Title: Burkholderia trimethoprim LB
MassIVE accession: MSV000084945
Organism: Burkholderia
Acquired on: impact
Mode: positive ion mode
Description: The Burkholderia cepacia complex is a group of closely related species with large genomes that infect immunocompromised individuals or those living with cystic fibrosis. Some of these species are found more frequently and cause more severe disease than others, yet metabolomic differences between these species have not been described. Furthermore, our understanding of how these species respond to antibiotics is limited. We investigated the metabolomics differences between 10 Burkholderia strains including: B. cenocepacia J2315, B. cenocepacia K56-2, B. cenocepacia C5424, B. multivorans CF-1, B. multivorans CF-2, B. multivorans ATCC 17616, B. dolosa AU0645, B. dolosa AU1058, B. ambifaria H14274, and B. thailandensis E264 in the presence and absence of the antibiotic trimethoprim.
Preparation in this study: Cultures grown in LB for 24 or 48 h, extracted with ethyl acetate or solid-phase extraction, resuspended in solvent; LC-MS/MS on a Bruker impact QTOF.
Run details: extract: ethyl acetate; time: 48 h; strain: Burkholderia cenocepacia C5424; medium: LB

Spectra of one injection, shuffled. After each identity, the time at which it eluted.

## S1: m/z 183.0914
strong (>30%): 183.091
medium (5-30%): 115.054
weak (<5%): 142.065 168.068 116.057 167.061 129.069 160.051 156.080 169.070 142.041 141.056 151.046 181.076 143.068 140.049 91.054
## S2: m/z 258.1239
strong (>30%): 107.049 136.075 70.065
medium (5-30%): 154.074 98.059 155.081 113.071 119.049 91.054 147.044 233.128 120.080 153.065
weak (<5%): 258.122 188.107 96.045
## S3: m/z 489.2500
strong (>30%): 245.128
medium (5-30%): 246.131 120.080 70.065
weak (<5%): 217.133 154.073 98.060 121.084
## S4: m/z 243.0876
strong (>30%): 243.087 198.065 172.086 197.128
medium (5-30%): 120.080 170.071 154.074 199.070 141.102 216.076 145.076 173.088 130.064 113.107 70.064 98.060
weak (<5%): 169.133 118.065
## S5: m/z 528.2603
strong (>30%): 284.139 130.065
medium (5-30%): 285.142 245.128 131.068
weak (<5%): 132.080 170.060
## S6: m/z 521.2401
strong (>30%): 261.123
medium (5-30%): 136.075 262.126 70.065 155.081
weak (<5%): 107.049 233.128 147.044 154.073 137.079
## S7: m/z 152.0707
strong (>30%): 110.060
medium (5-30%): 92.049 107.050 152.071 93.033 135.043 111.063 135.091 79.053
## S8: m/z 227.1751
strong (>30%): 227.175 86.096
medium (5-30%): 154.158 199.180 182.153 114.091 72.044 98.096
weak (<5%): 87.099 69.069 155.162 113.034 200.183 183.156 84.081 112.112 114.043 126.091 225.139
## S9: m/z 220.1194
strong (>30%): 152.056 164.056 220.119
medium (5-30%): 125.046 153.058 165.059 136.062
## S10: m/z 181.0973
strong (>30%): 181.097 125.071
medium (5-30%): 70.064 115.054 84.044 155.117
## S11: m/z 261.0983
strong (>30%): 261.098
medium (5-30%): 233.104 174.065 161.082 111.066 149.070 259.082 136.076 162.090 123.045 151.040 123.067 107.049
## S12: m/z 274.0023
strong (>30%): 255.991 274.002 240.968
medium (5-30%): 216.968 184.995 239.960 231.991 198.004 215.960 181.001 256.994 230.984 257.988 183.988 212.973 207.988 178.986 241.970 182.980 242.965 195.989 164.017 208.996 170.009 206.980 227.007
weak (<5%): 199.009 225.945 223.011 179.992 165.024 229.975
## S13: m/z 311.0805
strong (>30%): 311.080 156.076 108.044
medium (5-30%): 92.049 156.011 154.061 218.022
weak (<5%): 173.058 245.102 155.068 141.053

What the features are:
S1 (183.0914): Best structure, with high confidence: Harman, Cc1nccc2c1[nH]c1ccccc12 (C12H10N2, [M+H]+). Observed at 229 s.
Fragment ions: m/z 115.054 C9H7+ | m/z 142.065 C10H8N+ | m/z 168.068 C11H8N2+• | m/z 183.091 C12H11N2+ (precursor)
Candidates for C12H10N2 [M+H]+, with the chance of each: Harman, Cc1nccc2c1[nH]c1ccccc12 0.93 | not listed 0.07
S2 (258.1239): Ion formula C14H16N3O2+; adduct and structure open. Observed at 91 s.
Fragment ions: m/z 70.065 C4H8N+ | m/z 91.054 C7H7+ | m/z 98.059 C5H8NO+ | m/z 107.049 C7H7O+ | m/z 113.071 C5H9N2O+ | m/z 119.049 C8H7O+ | m/z 120.080 C8H10N+ | m/z 136.075 C8H10NO+ | m/z 147.044 C9H7O2+ | m/z 153.065 C7H9N2O2+ | m/z 154.074 C7H10N2O2+• | m/z 155.081 C7H11N2O2+ | m/z 258.122 C14H16N3O2+ (precursor)
S3 (489.2500): Ion formula C28H33N4O4+; adduct and structure open. Observed at 249 s.
Fragment ions: m/z 70.065 C4H8N+ | m/z 120.080 C8H10N+ | m/z 245.128 C14H17N2O2+
S4 (243.0876): Best structure, with high confidence: lumichrome, Cc1cc2nc3[nH]c(=O)[nH]c(=O)c3nc2cc1C (C12H10N4O2, [M+H]+). Observed at 278 s.
Fragment ions: m/z 118.065 C8H8N+ | m/z 130.064 C9H8N+ | m/z 145.076 C9H9N2+ | m/z 170.071 C10H8N3+ | m/z 172.086 C10H10N3+ | m/z 198.065 C11H8N3O+ | m/z 216.076 C11H10N3O2+ | m/z 243.087 C12H11N4O2+ (precursor)
Candidates for C12H10N4O2 [M+H]+, with the chance of each: lumichrome, Cc1cc2nc3[nH]c(=O)[nH]c(=O)c3nc2cc1C 0.96 | not listed 0.04
S5 (528.2603): Ion formula C30H34N5O4+; adduct and structure open. Likely class: Carboxylic acids and derivatives. Observed at 248 s.
Fragment ions: m/z 130.065 C9H8N+ | m/z 132.080 C9H10N+ | m/z 170.060 C11H8NO+ | m/z 245.128 C14H17N2O2+ | m/z 284.139 C16H18N3O2+
S6 (521.2401): Ion formula C28H33N4O6+; adduct and structure open. Observed at 112 s.
Fragment ions: m/z 70.065 C4H8N+ | m/z 136.075 C8H10NO+ | m/z 155.081 C7H11N2O2+ | m/z 261.123 C14H17N2O3+
S7 (152.0707): Ion formula C8H10NO2+; adduct and structure open. Observed at 81 s.
Fragment ions: m/z 79.053 C6H7+ | m/z 92.049 C6H6N+ | m/z 93.033 C6H5O+ | m/z 107.050 C7H7O+ | m/z 110.060 C6H8NO+ | m/z 135.043 C8H7O2+ | m/z 152.071 C8H10NO2+ (precursor)
S8 (227.1751): Ion formula C12H23N2O2+; adduct and structure open. Observed at 316 s.
Fragment ions: m/z 69.069 C5H9+ | m/z 72.044 C3H6NO+ | m/z 86.096 C5H12N+ | m/z 98.096 C6H12N+ | m/z 114.091 C6H12NO+ | m/z 154.158 C10H20N+ | m/z 182.153 C11H20NO+ | m/z 199.180 C11H23N2O+ | m/z 227.175 C12H23N2O2+ (precursor)
S9 (220.1194): Ion formula C10H14N5O+; adduct and structure open. Observed at 251 s.
Fragment ions: m/z 125.046 C4H5N4O+ | m/z 152.056 C5H6N5O+ | m/z 164.056 C6H6N5O+ | m/z 220.119 C10H14N5O+ (precursor)
S10 (181.0973): Ion formula C9H13N2O2+; adduct and structure open. Observed at 65 s.
Fragment ions: m/z 70.064 C4H8N+ | m/z 84.044 C4H6NO+ | m/z 125.071 C6H9N2O+ | m/z 181.097 C9H13N2O2+ (precursor)
S11 (261.0983): C12H13N4O3+; most likely C12H12N4O3 as [M+H]+. No structure assigned. Observed at 182 s.
Fragment ions: m/z 107.049 C7H7O+ | m/z 111.066 C4H7N4+ | m/z 123.045 C7H7O2+ | m/z 123.067 C5H7N4+ | m/z 136.076 C8H10NO+ | m/z 149.070 C8H9N2O+ | m/z 161.082 C8H9N4+ | m/z 162.090 C8H10N4+• | m/z 174.065 C9H8N3O+ | m/z 233.104 C11H13N4O2+ | m/z 261.098 C12H13N4O3+ (precursor)
Candidates for C12H12N4O3 [M+H]+, with the chance of each: Nc1ncc(Cc2cc(O)c(C=O)c(O)c2)c(N)n1 (in silico) 0.16 | not listed 0.84
S12 (274.0023): C10H11NO2S3, seen as [M+H]+. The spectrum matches 7-hydroxy-5,8-bis(methylsulanyl)-4H-1,4-benzothiazin-3-one, CSc1cc(O)c(SC)c2c1NC(=O)CS2 (MSI level 2). Observed at 370 s.
Fragment ions: m/z 170.009 C7H8NS2+ | m/z 181.001 C8H7NS2+• | m/z 183.988 C7H6NOS2+ | m/z 184.995 C7H7NOS2+• | m/z 198.004 C8H8NOS2+ | m/z 207.988 C9H6NOS2+ | m/z 212.973 C8H7NS3+• | m/z 215.960 C7H6NOS3+ | m/z 216.968 C7H7NOS3+• | m/z 229.975 C8H8NOS3+ | m/z 230.984 C8H9NOS3+• | m/z 231.991 C8H10NOS3+ | m/z 239.960 C9H6NOS3+ | m/z 240.968 C9H7NOS3+• | m/z 255.991 C10H10NOS3+ | m/z 274.002 C10H12NO2S3+ (precursor)
S13 (311.0805): Putatively Sulfadimethoxine (C12H14N4O4S, [M+H]+): COc1cc(NS(=O)(=O)c2ccc(N)cc2)nc(OC)n1 The spectrum does not separate it from Sulfadoxine (COc1ncnc(NS(=O)(=O)c2ccc(N)cc2)c1OC). Observed at 334 s.
Fragment ions: m/z 92.049 C6H6N+ | m/z 108.044 C6H6NO+ | m/z 154.061 C6H8N3O2+ | m/z 156.011 C6H6NO2S+ | m/z 156.076 C6H10N3O2+ | m/z 218.022 C6H8N3O4S+ | m/z 245.102 C12H13N4O2+ | m/z 311.080 C12H15N4O4S+ (precursor)
